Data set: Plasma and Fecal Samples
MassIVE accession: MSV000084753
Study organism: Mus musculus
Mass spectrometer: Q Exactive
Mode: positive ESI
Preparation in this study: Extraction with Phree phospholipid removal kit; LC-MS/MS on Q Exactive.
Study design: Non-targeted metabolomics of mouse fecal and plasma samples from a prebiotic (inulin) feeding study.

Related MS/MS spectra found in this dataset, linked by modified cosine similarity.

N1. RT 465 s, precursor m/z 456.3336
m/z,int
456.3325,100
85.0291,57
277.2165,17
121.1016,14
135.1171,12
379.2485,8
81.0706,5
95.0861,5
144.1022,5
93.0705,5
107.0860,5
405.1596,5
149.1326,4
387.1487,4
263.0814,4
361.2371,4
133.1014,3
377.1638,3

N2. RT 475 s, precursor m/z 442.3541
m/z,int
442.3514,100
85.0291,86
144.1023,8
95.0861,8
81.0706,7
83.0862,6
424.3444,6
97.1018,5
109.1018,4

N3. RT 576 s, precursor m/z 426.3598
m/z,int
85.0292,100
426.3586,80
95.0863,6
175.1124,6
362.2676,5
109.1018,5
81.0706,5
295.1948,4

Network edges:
N1 vs N2: delta m/z 13.9795, +O -H2
N2 vs N3: delta m/z 15.9943, +O

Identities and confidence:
N1: Fragments: 277.2165 C18H29O2+, 121.1016 C9H13+, 85.0291 C4H5O2+. Level 3: CAR 18:2;O2 | C25H45NO6 | [M+H]+.
N2: acylcarnitine; CAR 18:1;O; C25H47NO5; [M+H]+.
N3: Lipid: CAR 18:1 (C25H47NO4, [M+H]+).
